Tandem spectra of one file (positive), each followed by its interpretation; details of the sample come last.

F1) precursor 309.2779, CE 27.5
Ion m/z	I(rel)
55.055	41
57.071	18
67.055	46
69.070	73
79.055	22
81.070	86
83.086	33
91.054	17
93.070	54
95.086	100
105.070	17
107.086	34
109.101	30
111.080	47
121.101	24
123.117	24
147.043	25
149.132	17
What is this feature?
The ion is C20H37O2+.
Fragment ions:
- 149.132 C11H17+ (loss of C9H20O2)
- 123.117 C9H15+ (loss of C11H22O2)
- 121.101 C9H13+ (loss of C11H24O2)
- 111.080 C7H11O+ (loss of C13H26O)
- 109.101 C8H13+
- 107.086 C8H11+
- 105.070 C8H9+
- 95.086 C7H11+
- 93.070 C7H9+
- 91.054 C7H7+
- 83.086 C6H11+
- 81.070 C6H9+
- 79.055 C6H7+
- 69.070 C5H9+
- 67.055 C5H7+
- 57.071 C4H9+
- 55.055 C4H7+

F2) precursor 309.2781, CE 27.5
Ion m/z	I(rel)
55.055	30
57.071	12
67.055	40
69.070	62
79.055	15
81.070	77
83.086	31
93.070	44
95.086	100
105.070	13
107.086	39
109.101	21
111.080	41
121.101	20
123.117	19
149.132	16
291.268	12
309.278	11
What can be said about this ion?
The ion is C20H37O2+.
Fragment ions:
- 309.278 C20H37O2+ precursor
- 291.268 C20H35O+ (loss of H2O)
- 149.132 C11H17+ (loss of C9H20O2)
- 123.117 C9H15+ (loss of C11H22O2)
- 121.101 C9H13+ (loss of C11H24O2)
- 111.080 C7H11O+ (loss of C13H26O)
- 109.101 C8H13+
- 107.086 C8H11+
- 105.070 C8H9+
- 95.086 C7H11+
- 93.070 C7H9+
- 83.086 C6H11+
- 81.070 C6H9+
- 79.055 C6H7+
- 69.070 C5H9+
- 67.055 C5H7+
- 57.071 C4H9+
- 55.055 C4H7+

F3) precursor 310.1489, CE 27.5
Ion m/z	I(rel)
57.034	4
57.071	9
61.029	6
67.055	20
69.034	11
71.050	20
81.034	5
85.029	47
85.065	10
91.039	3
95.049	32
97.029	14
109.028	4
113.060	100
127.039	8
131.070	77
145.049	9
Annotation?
C12H24NO8+; most likely C12H20O8 as [M+NH4]+. No structure assigned.
Fragment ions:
- 145.049 C6H9O4+ (loss of C6H15NO4)
- 131.070 C6H11O3+ (loss of C6H13NO5)
- 127.039 C6H7O3+ (loss of C6H17NO5)
- 113.060 C6H9O2+ (loss of C6H15NO6)
- 97.029 C5H5O2+
- 95.049 C6H7O+
- 85.065 C5H9O+
- 85.029 C4H5O2+
- 81.034 C5H5O+
- 71.050 C4H7O+
- 69.034 C4H5O+
- 67.055 C5H7+
- 61.029 C2H5O2+
- 57.071 C4H9+

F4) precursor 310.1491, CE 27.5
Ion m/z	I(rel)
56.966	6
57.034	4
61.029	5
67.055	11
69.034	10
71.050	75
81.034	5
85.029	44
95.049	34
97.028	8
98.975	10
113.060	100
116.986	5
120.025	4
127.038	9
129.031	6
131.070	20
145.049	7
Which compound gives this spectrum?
C12H24NO8+; most likely C12H20O8 as [M+NH4]+. No structure assigned.
Fragment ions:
- 145.049 C6H9O4+ (loss of C6H15NO4)
- 131.070 C6H11O3+ (loss of C6H13NO5)
- 127.038 C6H7O3+ (loss of C6H17NO5)
- 113.060 C6H9O2+ (loss of C6H15NO6)
- 97.028 C5H5O2+
- 95.049 C6H7O+
- 85.029 C4H5O2+
- 81.034 C5H5O+
- 71.050 C4H7O+
- 69.034 C4H5O+
- 67.055 C5H7+
- 61.029 C2H5O2+
- 57.034 C3H5O+

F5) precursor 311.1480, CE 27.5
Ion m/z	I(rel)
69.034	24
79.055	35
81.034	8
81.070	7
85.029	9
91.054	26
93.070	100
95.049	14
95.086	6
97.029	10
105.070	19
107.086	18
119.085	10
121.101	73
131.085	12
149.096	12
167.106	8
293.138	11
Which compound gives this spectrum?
The ion is C16H23O6+.
Fragment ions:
- 293.138 C16H21O5+ (loss of H2O)
- 167.106 C10H15O2+ (loss of C6H8O4)
- 149.096 C10H13O+ (loss of C6H10O5)
- 131.085 C10H11+ (loss of C6H12O6)
- 121.101 C9H13+ (loss of C7H10O6)
- 119.085 C9H11+ (loss of C7H12O6)
- 107.086 C8H11+
- 105.070 C8H9+
- 97.029 C5H5O2+
- 95.086 C7H11+
- 95.049 C6H7O+
- 93.070 C7H9+
- 91.054 C7H7+
- 85.029 C4H5O2+
- 81.070 C6H9+
- 81.034 C5H5O+
- 79.055 C6H7+
- 69.034 C4H5O+

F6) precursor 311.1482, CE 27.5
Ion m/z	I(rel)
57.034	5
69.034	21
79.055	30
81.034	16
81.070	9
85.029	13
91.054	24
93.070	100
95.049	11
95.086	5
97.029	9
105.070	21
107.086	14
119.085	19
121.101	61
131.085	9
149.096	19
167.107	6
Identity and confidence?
The ion is C16H23O6+.
Fragment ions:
- 167.107 C10H15O2+ (loss of C6H8O4)
- 149.096 C10H13O+ (loss of C6H10O5)
- 131.085 C10H11+ (loss of C6H12O6)
- 121.101 C9H13+ (loss of C7H10O6)
- 119.085 C9H11+ (loss of C7H12O6)
- 107.086 C8H11+
- 105.070 C8H9+
- 97.029 C5H5O2+
- 95.086 C7H11+
- 95.049 C6H7O+
- 93.070 C7H9+
- 91.054 C7H7+
- 85.029 C4H5O2+
- 81.070 C6H9+
- 81.034 C5H5O+
- 79.055 C6H7+
- 69.034 C4H5O+
- 57.034 C3H5O+

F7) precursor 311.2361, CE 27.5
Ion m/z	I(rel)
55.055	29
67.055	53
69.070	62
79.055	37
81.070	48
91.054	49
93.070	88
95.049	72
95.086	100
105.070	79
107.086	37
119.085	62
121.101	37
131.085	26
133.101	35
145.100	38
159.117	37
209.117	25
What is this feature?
The ion is C22H31O+.
Fragment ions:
- 159.117 C12H15+ (loss of C10H16O)
- 145.100 C11H13+ (loss of C11H18O)
- 133.101 C10H13+ (loss of C12H18O)
- 131.085 C10H11+ (loss of C12H20O)
- 121.101 C9H13+ (loss of C13H18O)
- 119.085 C9H11+ (loss of C13H20O)
- 107.086 C8H11+
- 105.070 C8H9+
- 95.086 C7H11+
- 95.049 C6H7O+
- 93.070 C7H9+
- 91.054 C7H7+
- 81.070 C6H9+
- 79.055 C6H7+
- 69.070 C5H9+
- 67.055 C5H7+
- 55.055 C4H7+
Candidates, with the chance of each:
- Desogestrel, C#CC1(O)CCC2C3CCC4=CCCCC4C3C(=C)CC21CC as [M+H]+: 7%
- CC(C=CC=C(C)C1=CC2=C(C)CCCC2(C)CCC1)=CC=O as [M+H]+: 7%
- CC(C=CC=C(C)C1=CC2=C(CCC1)CCCC2(C)C)=CC=O as [M+H]+: 6%
- CC12Cc3cocc3CC1CCC1C2CCC2(C)C1CCC2(C)O as [M+H-H2O]+: 4%
- not listed: 76%

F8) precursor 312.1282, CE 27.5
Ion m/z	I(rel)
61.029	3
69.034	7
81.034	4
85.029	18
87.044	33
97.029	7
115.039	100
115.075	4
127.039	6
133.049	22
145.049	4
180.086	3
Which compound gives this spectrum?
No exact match. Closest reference: 2-methylidene-4-[(2R,3R,4S,5S,6R)-3,4,5-trihydroxy-6-(hydroxymethyl)oxan-2-yl]oxybutanoic acid, C=C(CCOC1OC(CO)C(O)C(O)C1O)C(=O)O ([M+NH4]+ 296.1340), shifted by +15.9949 (+O). Ion C11H22NO9+, neutral C11H18O9. Treat the relationship as a lead only.
Fragment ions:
- 145.049 C6H9O4+ (loss of C5H13NO5)
- 133.049 C5H9O4+ (loss of C6H13NO5)
- 127.039 C6H7O3+ (loss of C5H15NO6)
- 115.039 C5H7O3+ (loss of C6H15NO6)
- 97.029 C5H5O2+
- 87.044 C4H7O2+
- 85.029 C4H5O2+
- 81.034 C5H5O+
- 69.034 C4H5O+
- 61.029 C2H5O2+

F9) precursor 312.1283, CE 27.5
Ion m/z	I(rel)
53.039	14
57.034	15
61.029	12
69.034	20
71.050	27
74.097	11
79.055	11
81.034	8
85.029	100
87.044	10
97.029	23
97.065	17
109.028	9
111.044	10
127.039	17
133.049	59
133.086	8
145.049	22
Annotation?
C11H22NO9+; most likely C11H18O9 as [M+NH4]+. No structure assigned.
Fragment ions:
- 145.049 C6H9O4+ (loss of C5H13NO5)
- 133.086 C6H13O3+ (loss of C5H9NO6)
- 133.049 C5H9O4+ (loss of C6H13NO5)
- 127.039 C6H7O3+ (loss of C5H15NO6)
- 111.044 C6H7O2+
- 109.028 C6H5O2+
- 97.065 C6H9O+
- 97.029 C5H5O2+
- 87.044 C4H7O2+
- 85.029 C4H5O2+
- 81.034 C5H5O+
- 79.055 C6H7+
- 71.050 C4H7O+
- 69.034 C4H5O+
- 61.029 C2H5O2+
- 57.034 C3H5O+
- 53.039 C4H5+

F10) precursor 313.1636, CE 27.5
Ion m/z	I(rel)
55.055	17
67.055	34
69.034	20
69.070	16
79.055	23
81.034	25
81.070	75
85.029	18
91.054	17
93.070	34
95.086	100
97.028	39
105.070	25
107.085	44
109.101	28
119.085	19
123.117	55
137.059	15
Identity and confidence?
The ion is C16H25O6+.
Fragment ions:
- 137.059 C8H9O2+ (loss of C8H16O4)
- 123.117 C9H15+ (loss of C7H10O6)
- 119.085 C9H11+ (loss of C7H14O6)
- 109.101 C8H13+
- 107.085 C8H11+
- 105.070 C8H9+
- 97.028 C5H5O2+
- 95.086 C7H11+
- 93.070 C7H9+
- 91.054 C7H7+
- 85.029 C4H5O2+
- 81.070 C6H9+
- 81.034 C5H5O+
- 79.055 C6H7+
- 69.070 C5H9+
- 69.034 C4H5O+
- 67.055 C5H7+
- 55.055 C4H7+

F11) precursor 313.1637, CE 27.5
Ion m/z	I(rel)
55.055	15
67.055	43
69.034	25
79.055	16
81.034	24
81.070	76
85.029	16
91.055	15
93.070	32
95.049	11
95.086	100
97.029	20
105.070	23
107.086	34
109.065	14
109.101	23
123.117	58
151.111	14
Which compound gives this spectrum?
The ion is C16H25O6+.
Fragment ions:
- 151.111 C10H15O+ (loss of C6H10O5)
- 123.117 C9H15+ (loss of C7H10O6)
- 109.101 C8H13+
- 109.065 C7H9O+
- 107.086 C8H11+
- 105.070 C8H9+
- 97.029 C5H5O2+
- 95.086 C7H11+
- 95.049 C6H7O+
- 93.070 C7H9+
- 91.055 C7H7+
- 85.029 C4H5O2+
- 81.070 C6H9+
- 81.034 C5H5O+
- 79.055 C6H7+
- 69.034 C4H5O+
- 67.055 C5H7+
- 55.055 C4H7+

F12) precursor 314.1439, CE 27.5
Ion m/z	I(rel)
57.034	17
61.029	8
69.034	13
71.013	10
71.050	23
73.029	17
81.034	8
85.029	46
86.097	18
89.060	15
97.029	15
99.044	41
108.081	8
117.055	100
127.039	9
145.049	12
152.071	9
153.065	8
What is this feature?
C11H24NO9+; most likely C11H20O9 as [M+NH4]+. No structure assigned.
Fragment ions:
- 152.071 C8H10NO2+ (loss of C3H14O7)
- 145.049 C6H9O4+ (loss of C5H15NO5)
- 127.039 C6H7O3+ (loss of C5H17NO6)
- 117.055 C5H9O3+ (loss of C6H15NO6)
- 99.044 C5H7O2+
- 97.029 C5H5O2+
- 89.060 C4H9O2+
- 85.029 C4H5O2+
- 81.034 C5H5O+
- 73.029 C3H5O2+
- 71.050 C4H7O+
- 71.013 C3H3O2+
- 69.034 C4H5O+
- 61.029 C2H5O2+
- 57.034 C3H5O+

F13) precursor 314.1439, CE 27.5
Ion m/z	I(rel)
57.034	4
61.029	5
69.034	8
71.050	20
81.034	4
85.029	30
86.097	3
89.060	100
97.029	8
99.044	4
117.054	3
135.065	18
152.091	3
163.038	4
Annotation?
C11H24NO9+; most likely C11H20O9 as [M+NH4]+. No structure assigned.
Fragment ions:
- 135.065 C5H11O4+ (loss of C6H13NO5)
- 99.044 C5H7O2+
- 97.029 C5H5O2+
- 89.060 C4H9O2+
- 85.029 C4H5O2+
- 71.050 C4H7O+
- 69.034 C4H5O+
- 61.029 C2H5O2+

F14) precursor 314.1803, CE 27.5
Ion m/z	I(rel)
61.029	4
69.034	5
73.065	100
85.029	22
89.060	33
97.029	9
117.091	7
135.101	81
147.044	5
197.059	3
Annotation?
C12H28NO8+; most likely C12H24O8 as [M+NH4]+. No structure assigned.
Fragment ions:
- 147.044 C9H7O2+ (loss of C3H21NO6)
- 135.101 C6H15O3+ (loss of C6H13NO5)
- 117.091 C6H13O2+ (loss of C6H15NO6)
- 97.029 C5H5O2+
- 89.060 C4H9O2+
- 85.029 C4H5O2+
- 73.065 C4H9O+
- 69.034 C4H5O+
- 61.029 C2H5O2+
Candidates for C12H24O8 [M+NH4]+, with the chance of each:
- CCOCCOCCOC1OC(CO)C(O)C(O)C1O (in silico): 18%
- not listed: 82%

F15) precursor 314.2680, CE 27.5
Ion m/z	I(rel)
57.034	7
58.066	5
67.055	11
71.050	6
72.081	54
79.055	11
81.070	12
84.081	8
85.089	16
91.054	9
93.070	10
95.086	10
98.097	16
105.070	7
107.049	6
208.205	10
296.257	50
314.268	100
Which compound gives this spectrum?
C18H36NO3+; most likely C18H35NO3 as [M+H]+. No structure assigned.
Fragment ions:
- 314.268 C18H36NO3+ precursor
- 296.257 C18H34NO2+ (loss of H2O)
- 208.205 C14H26N+ (loss of C4H10O3)
- 107.049 C7H7O+
- 105.070 C8H9+
- 98.097 C6H12N+
- 95.086 C7H11+
- 93.070 C7H9+
- 91.054 C7H7+
- 84.081 C5H10N+
- 81.070 C6H9+
- 79.055 C6H7+
- 72.081 C4H10N+
- 71.050 C4H7O+
- 67.055 C5H7+
- 58.066 C3H8N+
- 57.034 C3H5O+

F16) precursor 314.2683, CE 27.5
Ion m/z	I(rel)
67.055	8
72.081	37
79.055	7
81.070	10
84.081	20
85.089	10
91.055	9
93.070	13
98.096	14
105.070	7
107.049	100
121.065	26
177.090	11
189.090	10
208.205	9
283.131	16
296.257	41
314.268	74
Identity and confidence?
C18H36NO3+; most likely C18H35NO3 as [M+H]+. No structure assigned.
Fragment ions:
- 314.268 C18H36NO3+ precursor
- 296.257 C18H34NO2+ (loss of H2O)
- 208.205 C14H26N+ (loss of C4H10O3)
- 121.065 C8H9O+ (loss of C10H27NO2)
- 107.049 C7H7O+
- 105.070 C8H9+
- 98.096 C6H12N+
- 93.070 C7H9+
- 91.055 C7H7+
- 84.081 C5H10N+
- 81.070 C6H9+
- 79.055 C6H7+
- 72.081 C4H10N+
- 67.055 C5H7+

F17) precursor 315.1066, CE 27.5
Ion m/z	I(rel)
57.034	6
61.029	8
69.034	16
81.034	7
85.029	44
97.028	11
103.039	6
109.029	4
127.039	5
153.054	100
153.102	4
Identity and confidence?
C14H19O8+; most likely C14H18O8 as [M+H]+. No structure assigned.
Fragment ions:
- 153.054 C8H9O3+ (loss of C6H10O5)
- 127.039 C6H7O3+ (loss of C8H12O5)
- 109.029 C6H5O2+
- 103.039 C4H7O3+
- 97.028 C5H5O2+
- 85.029 C4H5O2+
- 81.034 C5H5O+
- 69.034 C4H5O+
- 61.029 C2H5O2+
- 57.034 C3H5O+
Candidates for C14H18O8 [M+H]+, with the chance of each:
- COC(=O)c1ccccc1OC1OC(CO)C(O)C(O)C1O: 11%
- COC(=O)c1ccc(OC2OC(CO)C(O)C(O)C2O)cc1: 10%
- OCC1OC(Oc2cccc3c2OCCO3)C(O)C(O)C1O (in silico): 4%
- not listed: 75%

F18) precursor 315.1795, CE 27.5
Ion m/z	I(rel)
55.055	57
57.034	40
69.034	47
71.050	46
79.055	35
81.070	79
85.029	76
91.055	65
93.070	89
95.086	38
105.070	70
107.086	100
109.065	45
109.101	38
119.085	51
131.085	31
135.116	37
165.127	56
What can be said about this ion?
The ion is C16H27O6+.
Fragment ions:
- 165.127 C11H17O+ (loss of C5H10O5)
- 135.116 C10H15+ (loss of C6H12O6)
- 131.085 C10H11+ (loss of C6H16O6)
- 119.085 C9H11+ (loss of C7H16O6)
- 109.101 C8H13+
- 109.065 C7H9O+
- 107.086 C8H11+
- 105.070 C8H9+
- 95.086 C7H11+
- 93.070 C7H9+
- 91.055 C7H7+
- 85.029 C4H5O2+
- 81.070 C6H9+
- 79.055 C6H7+
- 71.050 C4H7O+
- 69.034 C4H5O+
- 57.034 C3H5O+
- 55.055 C4H7+

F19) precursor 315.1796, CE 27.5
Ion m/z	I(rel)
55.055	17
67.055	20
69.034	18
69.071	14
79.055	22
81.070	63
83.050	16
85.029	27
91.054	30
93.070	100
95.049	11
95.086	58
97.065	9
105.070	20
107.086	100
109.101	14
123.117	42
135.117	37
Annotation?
The ion is C16H27O6+.
Fragment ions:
- 135.117 C10H15+ (loss of C6H12O6)
- 123.117 C9H15+ (loss of C7H12O6)
- 109.101 C8H13+
- 107.086 C8H11+
- 105.070 C8H9+
- 97.065 C6H9O+
- 95.086 C7H11+
- 95.049 C6H7O+
- 93.070 C7H9+
- 91.054 C7H7+
- 85.029 C4H5O2+
- 83.050 C5H7O+
- 81.070 C6H9+
- 79.055 C6H7+
- 69.071 C5H9+
- 69.034 C4H5O+
- 67.055 C5H7+
- 55.055 C4H7+

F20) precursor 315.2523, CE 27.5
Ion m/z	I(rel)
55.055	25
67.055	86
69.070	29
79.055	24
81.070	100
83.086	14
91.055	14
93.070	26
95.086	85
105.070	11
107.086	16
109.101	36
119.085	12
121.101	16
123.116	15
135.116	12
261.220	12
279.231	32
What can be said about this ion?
C18H35O4+; most likely C18H34O4 as [M+H]+. No structure assigned.
Fragment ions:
- 279.231 C18H31O2+ (loss of 2 H2O)
- 261.220 C18H29O+ (loss of 3 H2O)
- 135.116 C10H15+ (loss of C8H20O4)
- 123.116 C9H15+ (loss of C9H20O4)
- 121.101 C9H13+ (loss of C9H22O4)
- 119.085 C9H11+ (loss of C9H24O4)
- 109.101 C8H13+
- 107.086 C8H11+
- 105.070 C8H9+
- 95.086 C7H11+
- 93.070 C7H9+
- 91.055 C7H7+
- 83.086 C6H11+
- 81.070 C6H9+
- 79.055 C6H7+
- 69.070 C5H9+
- 67.055 C5H7+
- 55.055 C4H7+
Candidates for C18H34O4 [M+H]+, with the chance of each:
- 18-hydroxy-(9,10)-epoxy-octadecanoate, O=C(O)CCCCCCCC1OC1CCCCCCCCO: 10%
- not listed: 90%

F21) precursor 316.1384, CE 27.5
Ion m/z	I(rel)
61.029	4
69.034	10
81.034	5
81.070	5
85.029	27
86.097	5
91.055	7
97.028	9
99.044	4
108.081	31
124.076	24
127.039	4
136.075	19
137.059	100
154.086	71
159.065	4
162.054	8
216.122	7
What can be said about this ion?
The ion is C14H22NO7+. Class: Organooxygen compounds.
Fragment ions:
- 216.122 C10H18NO4+ (loss of C4H4O3)
- 162.054 C9H8NO2+ (loss of C5H14O5)
- 159.065 C7H11O4+ (loss of C7H11NO3)
- 154.086 C8H12NO2+ (loss of C6H10O5)
- 137.059 C8H9O2+ (loss of C6H13NO5)
- 136.075 C8H10NO+ (loss of C6H12O6)
- 127.039 C6H7O3+ (loss of C8H15NO4)
- 124.076 C7H10NO+ (loss of C7H12O6)
- 108.081 C7H10N+
- 99.044 C5H7O2+
- 97.028 C5H5O2+
- 91.055 C7H7+
- 86.097 C5H12N+
- 85.029 C4H5O2+
- 81.070 C6H9+
- 81.034 C5H5O+
- 69.034 C4H5O+
- 61.029 C2H5O2+

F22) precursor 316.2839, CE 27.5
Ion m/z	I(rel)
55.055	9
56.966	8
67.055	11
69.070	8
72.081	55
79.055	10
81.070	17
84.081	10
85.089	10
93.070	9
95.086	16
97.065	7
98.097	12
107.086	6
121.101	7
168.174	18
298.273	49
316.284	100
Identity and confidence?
C18H38NO3+; most likely C18H37NO3 as [M+H]+. No structure assigned.
Fragment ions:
- 316.284 C18H38NO3+ precursor
- 298.273 C18H36NO2+ (loss of H2O)
- 168.174 C11H22N+ (loss of C7H16O3)
- 121.101 C9H13+ (loss of C9H25NO3)
- 107.086 C8H11+
- 98.097 C6H12N+
- 97.065 C6H9O+
- 95.086 C7H11+
- 93.070 C7H9+
- 84.081 C5H10N+
- 81.070 C6H9+
- 79.055 C6H7+
- 72.081 C4H10N+
- 69.070 C5H9+
- 67.055 C5H7+
- 55.055 C4H7+

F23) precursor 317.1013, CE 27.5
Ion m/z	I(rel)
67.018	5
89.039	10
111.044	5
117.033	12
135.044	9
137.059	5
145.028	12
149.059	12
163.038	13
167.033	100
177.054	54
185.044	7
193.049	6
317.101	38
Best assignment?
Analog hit: Homobutein | COc1cc(C=CC(=O)c2ccc(O)cc2O)ccc1O | [M+H]+ | delta +30.0106 | +CH2O. Formula C17H16O6, [M+H]+. The scaffold is a hypothesis.
Fragment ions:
- 317.101 C17H17O6+ precursor
- 193.049 C10H9O4+ (loss of C7H8O2)
- 185.044 C8H9O5+ (loss of C9H8O)
- 177.054 C10H9O3+ (loss of C7H8O3)
- 167.033 C8H7O4+ (loss of C9H10O2)
- 163.038 C9H7O3+ (loss of C8H10O3)
- 149.059 C9H9O2+ (loss of C8H8O4)
- 145.028 C9H5O2+ (loss of C8H12O4)
- 137.059 C8H9O2+ (loss of C9H8O4)
- 135.044 C8H7O2+ (loss of C9H10O4)
- 117.033 C8H5O+
- 111.044 C6H7O2+
- 89.039 C7H5+

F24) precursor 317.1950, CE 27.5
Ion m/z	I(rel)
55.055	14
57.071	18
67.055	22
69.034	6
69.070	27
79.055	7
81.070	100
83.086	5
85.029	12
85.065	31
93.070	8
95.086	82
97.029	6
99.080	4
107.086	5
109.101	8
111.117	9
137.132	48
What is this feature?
The ion is C16H29O6+.
Fragment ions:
- 137.132 C10H17+ (loss of C6H12O6)
- 111.117 C8H15+
- 109.101 C8H13+
- 107.086 C8H11+
- 99.080 C6H11O+
- 97.029 C5H5O2+
- 95.086 C7H11+
- 93.070 C7H9+
- 85.065 C5H9O+
- 85.029 C4H5O2+
- 83.086 C6H11+
- 81.070 C6H9+
- 79.055 C6H7+
- 69.070 C5H9+
- 69.034 C4H5O+
- 67.055 C5H7+
- 57.071 C4H9+
- 55.055 C4H7+

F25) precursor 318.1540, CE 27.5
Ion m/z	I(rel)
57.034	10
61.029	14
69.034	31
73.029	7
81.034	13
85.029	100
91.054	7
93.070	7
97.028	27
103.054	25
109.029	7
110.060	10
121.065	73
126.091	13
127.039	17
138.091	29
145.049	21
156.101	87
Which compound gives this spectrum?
The ion is C14H24NO7+.
Fragment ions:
- 156.101 C8H14NO2+ (loss of C6H10O5)
- 145.049 C6H9O4+ (loss of C8H15NO3)
- 138.091 C8H12NO+ (loss of C6H12O6)
- 127.039 C6H7O3+ (loss of C8H17NO4)
- 126.091 C7H12NO+ (loss of C7H12O6)
- 121.065 C8H9O+ (loss of C6H15NO6)
- 110.060 C6H8NO+
- 109.029 C6H5O2+
- 103.054 C8H7+
- 97.028 C5H5O2+
- 93.070 C7H9+
- 91.054 C7H7+
- 85.029 C4H5O2+
- 81.034 C5H5O+
- 73.029 C3H5O2+
- 69.034 C4H5O+
- 61.029 C2H5O2+
- 57.034 C3H5O+

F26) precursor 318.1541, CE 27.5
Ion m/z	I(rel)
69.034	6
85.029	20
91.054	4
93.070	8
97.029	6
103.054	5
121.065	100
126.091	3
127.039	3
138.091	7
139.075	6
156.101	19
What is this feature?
The ion is C14H24NO7+.
Fragment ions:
- 156.101 C8H14NO2+ (loss of C6H10O5)
- 139.075 C8H11O2+ (loss of C6H13NO5)
- 138.091 C8H12NO+ (loss of C6H12O6)
- 121.065 C8H9O+ (loss of C6H15NO6)
- 103.054 C8H7+
- 97.029 C5H5O2+
- 93.070 C7H9+
- 85.029 C4H5O2+
- 69.034 C4H5O+

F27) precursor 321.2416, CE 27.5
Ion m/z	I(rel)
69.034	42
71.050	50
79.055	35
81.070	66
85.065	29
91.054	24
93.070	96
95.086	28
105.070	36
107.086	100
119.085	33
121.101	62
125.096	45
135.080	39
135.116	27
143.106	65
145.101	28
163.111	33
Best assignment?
The ion is C20H33O3+.
Fragment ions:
- 163.111 C11H15O+ (loss of C9H18O2)
- 145.101 C11H13+ (loss of C9H20O3)
- 143.106 C8H15O2+ (loss of C12H18O)
- 135.116 C10H15+ (loss of C10H18O3)
- 135.080 C9H11O+ (loss of C11H22O2)
- 125.096 C8H13O+ (loss of C12H20O2)
- 121.101 C9H13+
- 119.085 C9H11+
- 107.086 C8H11+
- 105.070 C8H9+
- 95.086 C7H11+
- 93.070 C7H9+
- 91.054 C7H7+
- 85.065 C5H9O+
- 81.070 C6H9+
- 79.055 C6H7+
- 71.050 C4H7O+
- 69.034 C4H5O+

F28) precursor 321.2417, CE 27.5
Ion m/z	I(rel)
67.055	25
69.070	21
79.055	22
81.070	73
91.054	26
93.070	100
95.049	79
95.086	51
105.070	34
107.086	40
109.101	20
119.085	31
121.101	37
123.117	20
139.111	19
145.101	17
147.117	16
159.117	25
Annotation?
The ion is C20H33O3+.
Fragment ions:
- 159.117 C12H15+ (loss of C8H18O3)
- 147.117 C11H15+ (loss of C9H18O3)
- 145.101 C11H13+ (loss of C9H20O3)
- 139.111 C9H15O+ (loss of C11H18O2)
- 123.117 C9H15+ (loss of C11H18O3)
- 121.101 C9H13+
- 119.085 C9H11+
- 109.101 C8H13+
- 107.086 C8H11+
- 105.070 C8H9+
- 95.086 C7H11+
- 95.049 C6H7O+
- 93.070 C7H9+
- 91.054 C7H7+
- 81.070 C6H9+
- 79.055 C6H7+
- 69.070 C5H9+
- 67.055 C5H7+

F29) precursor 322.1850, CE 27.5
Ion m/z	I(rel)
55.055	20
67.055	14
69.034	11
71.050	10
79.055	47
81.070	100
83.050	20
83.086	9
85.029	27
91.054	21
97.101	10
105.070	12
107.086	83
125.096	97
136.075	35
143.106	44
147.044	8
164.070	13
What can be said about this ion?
The ion is C14H28NO7+.
Fragment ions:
- 164.070 C9H10NO2+ (loss of C5H18O5)
- 147.044 C9H7O2+ (loss of C5H21NO5)
- 143.106 C8H15O2+ (loss of C6H13NO5)
- 125.096 C8H13O+ (loss of C6H15NO6)
- 107.086 C8H11+
- 105.070 C8H9+
- 97.101 C7H13+
- 91.054 C7H7+
- 85.029 C4H5O2+
- 83.086 C6H11+
- 83.050 C5H7O+
- 81.070 C6H9+
- 79.055 C6H7+
- 71.050 C4H7O+
- 69.034 C4H5O+
- 67.055 C5H7+
- 55.055 C4H7+

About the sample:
Species named by the depositors: Nerium oleander
Mass spectrometer: Q Exactive
Data set: Reference metabolome of Nerium oleander, several tissues, redundant spectra removed
